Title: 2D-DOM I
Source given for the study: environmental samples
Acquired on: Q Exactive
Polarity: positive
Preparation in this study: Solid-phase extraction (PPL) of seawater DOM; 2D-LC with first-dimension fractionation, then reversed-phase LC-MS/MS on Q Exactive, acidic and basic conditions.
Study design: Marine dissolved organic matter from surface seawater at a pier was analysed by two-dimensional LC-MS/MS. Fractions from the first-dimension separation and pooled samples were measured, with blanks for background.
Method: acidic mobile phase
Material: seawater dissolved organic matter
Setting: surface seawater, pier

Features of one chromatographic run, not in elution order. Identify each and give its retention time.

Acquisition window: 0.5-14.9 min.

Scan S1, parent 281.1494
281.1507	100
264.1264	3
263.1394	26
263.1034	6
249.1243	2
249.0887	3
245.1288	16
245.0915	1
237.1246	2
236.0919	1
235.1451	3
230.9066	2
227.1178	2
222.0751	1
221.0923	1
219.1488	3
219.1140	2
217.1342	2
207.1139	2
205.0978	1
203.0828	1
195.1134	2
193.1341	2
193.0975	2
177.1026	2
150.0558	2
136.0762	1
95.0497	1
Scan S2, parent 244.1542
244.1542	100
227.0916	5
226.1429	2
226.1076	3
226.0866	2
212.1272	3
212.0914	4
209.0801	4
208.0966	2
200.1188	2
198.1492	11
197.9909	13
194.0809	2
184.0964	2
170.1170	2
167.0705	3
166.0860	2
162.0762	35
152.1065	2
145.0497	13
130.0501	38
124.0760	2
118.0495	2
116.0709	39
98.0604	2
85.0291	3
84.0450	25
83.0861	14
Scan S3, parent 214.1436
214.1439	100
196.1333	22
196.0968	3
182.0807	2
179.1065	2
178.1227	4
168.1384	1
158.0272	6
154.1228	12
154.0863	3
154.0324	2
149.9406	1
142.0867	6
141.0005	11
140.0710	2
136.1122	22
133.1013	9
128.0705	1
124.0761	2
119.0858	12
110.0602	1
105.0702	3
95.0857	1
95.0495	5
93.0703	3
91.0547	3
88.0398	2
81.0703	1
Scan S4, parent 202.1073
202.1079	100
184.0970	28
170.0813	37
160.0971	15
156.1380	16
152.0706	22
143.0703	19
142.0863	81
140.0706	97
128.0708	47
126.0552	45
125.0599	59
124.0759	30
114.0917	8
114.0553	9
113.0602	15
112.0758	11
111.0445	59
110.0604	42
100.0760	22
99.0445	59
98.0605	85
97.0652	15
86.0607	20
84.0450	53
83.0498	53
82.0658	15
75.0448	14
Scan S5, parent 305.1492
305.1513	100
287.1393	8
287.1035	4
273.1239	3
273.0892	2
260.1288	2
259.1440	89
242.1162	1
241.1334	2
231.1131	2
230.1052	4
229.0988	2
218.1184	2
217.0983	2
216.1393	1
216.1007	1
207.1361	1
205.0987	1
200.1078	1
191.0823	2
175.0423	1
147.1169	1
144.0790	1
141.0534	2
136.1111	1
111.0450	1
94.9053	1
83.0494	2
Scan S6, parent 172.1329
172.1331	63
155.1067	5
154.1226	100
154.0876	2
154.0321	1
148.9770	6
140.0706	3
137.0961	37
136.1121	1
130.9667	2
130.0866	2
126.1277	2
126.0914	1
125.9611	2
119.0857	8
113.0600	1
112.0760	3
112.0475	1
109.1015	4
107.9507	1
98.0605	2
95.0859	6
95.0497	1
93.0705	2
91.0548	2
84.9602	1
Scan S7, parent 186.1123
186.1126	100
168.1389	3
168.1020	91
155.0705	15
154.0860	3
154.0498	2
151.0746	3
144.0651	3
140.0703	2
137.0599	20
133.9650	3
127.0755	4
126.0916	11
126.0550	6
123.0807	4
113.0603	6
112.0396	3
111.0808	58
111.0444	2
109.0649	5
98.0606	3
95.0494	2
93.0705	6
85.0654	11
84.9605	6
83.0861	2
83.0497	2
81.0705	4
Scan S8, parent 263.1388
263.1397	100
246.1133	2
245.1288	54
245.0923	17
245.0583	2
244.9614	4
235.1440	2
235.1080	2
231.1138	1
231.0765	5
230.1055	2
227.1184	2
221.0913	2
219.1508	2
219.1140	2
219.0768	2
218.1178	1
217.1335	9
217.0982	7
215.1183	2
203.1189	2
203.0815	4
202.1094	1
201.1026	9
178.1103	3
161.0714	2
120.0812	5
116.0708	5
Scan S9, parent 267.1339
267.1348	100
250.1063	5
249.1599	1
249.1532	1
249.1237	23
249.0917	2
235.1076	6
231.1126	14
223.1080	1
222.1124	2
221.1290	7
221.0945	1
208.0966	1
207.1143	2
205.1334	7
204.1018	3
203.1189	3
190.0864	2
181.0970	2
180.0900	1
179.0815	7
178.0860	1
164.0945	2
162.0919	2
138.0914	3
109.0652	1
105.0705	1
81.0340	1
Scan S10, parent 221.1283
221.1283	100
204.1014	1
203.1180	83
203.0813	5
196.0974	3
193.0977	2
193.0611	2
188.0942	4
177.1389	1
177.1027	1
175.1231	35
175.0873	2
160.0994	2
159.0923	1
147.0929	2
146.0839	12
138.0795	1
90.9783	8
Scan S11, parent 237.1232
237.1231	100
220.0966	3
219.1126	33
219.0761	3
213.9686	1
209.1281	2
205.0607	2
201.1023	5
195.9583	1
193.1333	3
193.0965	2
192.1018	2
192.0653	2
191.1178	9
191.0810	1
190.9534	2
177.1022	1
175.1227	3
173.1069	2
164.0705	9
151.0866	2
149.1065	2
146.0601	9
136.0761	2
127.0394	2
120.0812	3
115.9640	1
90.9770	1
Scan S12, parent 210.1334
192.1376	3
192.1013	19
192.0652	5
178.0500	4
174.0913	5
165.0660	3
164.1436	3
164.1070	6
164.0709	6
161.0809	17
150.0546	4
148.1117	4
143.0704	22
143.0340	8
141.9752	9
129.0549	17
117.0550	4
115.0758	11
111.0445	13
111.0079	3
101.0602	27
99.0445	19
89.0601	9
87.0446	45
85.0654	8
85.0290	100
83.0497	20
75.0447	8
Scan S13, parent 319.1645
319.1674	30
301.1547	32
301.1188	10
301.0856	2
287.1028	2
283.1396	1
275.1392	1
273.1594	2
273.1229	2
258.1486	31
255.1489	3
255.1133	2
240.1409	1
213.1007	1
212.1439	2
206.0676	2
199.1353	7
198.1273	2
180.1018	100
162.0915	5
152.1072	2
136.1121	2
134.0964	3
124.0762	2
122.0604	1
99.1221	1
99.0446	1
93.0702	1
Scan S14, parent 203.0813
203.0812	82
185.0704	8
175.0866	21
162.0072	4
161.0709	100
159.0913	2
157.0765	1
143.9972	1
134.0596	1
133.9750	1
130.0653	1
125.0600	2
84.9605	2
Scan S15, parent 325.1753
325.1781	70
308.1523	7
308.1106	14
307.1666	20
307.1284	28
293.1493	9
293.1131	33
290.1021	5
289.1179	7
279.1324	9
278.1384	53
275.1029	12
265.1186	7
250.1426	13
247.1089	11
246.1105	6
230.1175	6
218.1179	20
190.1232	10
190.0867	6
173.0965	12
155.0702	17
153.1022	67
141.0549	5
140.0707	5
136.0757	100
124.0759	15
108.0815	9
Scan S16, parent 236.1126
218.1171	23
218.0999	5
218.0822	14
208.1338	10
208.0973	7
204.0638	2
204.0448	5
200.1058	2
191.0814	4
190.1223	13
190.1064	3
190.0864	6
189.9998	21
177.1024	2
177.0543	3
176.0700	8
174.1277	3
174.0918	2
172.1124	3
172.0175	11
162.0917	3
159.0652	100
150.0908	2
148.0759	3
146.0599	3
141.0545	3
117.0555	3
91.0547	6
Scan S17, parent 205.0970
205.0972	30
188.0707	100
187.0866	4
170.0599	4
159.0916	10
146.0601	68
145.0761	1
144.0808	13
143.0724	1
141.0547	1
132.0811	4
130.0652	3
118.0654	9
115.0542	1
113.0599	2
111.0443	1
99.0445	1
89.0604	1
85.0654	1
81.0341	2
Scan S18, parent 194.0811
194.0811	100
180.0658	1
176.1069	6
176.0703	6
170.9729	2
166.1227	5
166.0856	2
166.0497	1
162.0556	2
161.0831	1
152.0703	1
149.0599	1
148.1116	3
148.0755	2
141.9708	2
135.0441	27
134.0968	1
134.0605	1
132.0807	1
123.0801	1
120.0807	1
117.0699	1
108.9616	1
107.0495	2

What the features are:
S1 (281.1494): Ion formula C14H21N2O4+; adduct and structure open. tR 1.1 min.
S2 (244.1542): Ion formula C12H22NO4+; adduct and structure open. tR 2.9 min.
S3 (214.1436): Ion formula C11H20NO3+; adduct and structure open. tR 2.2 min.
S4 (202.1073): Ion formula C9H16NO4+; adduct and structure open. tR 1.1 min.
S5 (305.1492): Ion formula C16H21N2O4+; adduct and structure open. tR 2.6 min.
Candidates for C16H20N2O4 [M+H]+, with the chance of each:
0.06 O=C1CC2OCC=C3CN4CCC5(C(=O)O)C(N1)C2C3CC45
0.05 CCC1=C(C=C2NC(=O)C(CCC(=O)O)=C2C)NC(=O)C1C
0.04 CCC1C(=O)NC(C=C2NC(=O)C(CCC(=O)O)=C2C)=C1C
0.85 other
S6 (172.1329): gabapentin, C9H17NO2, [M+H]+, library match (level 2). SMILES NCC1(CC(=O)O)CCCCC1. tR 2.8 min.
S7 (186.1123): Ion formula C9H16NO3+; adduct and structure open. tR 2.4 min.
S8 (263.1388): Ion formula C14H19N2O3+; adduct and structure open. tR 2.9 min.
S9 (267.1339): C13H19N2O4+; most likely C13H18N2O4 as [M+H]+. No structure assigned. tR 1.1 min.
S10 (221.1283): Ion formula C12H17N2O2+; adduct and structure open. tR 2.4 min.
S11 (237.1232): Ion formula C12H17N2O3+; adduct and structure open. tR 1.0 min.
S12 (210.1334): C8H20NO5+; most likely C8H16O5 as [M+NH4]+. No structure assigned. tR 1.1 min.
S13 (319.1645): C17H23N2O4+; most likely C17H22N2O4 as [M+H]+. No structure assigned. tR 2.6 min.
Candidates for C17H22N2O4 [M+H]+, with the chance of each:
0.15 Cc1c(C(=O)O)[nH]c(C(C)(C)c2[nH]c(C(=O)O)c(C)c2C)c1C
0.85 other
S14 (203.0813): C11H11N2O2+; most likely C11H10N2O2 as [M+H]+. No structure assigned. tR 2.7 min.
Candidates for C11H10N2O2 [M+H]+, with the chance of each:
0.17 2-(4-methylquinazolin-2-yl)acetic acid, Cc1nc(CC(=O)O)nc2ccccc12
0.04 2-(3-methylquinoxalin-2-yl)acetic acid, Cc1nc2ccccc2nc1CC(=O)O
0.79 other
S15 (325.1753): Ion formula C16H25N2O5+; adduct and structure open. tR 3.0 min.
S16 (236.1126): Ion formula C9H18NO6+; adduct and structure open. tR 3.0 min.
Candidates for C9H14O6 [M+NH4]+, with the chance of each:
0.30 triacetin, CC(=O)OCC(COC(C)=O)OC(C)=O
0.70 other
S17 (205.0970): [M+H]+, C11H12N2O2, c1ccc2[nH]cc(CC(N)C(=O)O)c2c1, Tryptophan [level 2] The isomer O=C(O)CNCc1c[nH]c2ccccc12 fits about as well. tR 2.5 min.
S18 (194.0811): Ion formula C10H12NO3+; adduct and structure open. tR 2.8 min.
Candidates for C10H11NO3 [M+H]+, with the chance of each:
0.15 actarit, CC(=O)Nc1ccc(CC(=O)O)cc1
0.13 N-acetyl-alpha-phenylglycine, CC(=O)NC(C(=O)O)c1ccccc1
0.07 N-[(E)-2-(2,5-dihydroxyphenyl)ethenyl]-N-methylformamide, CN(C=O)C=Cc1cc(O)ccc1O
0.65 other
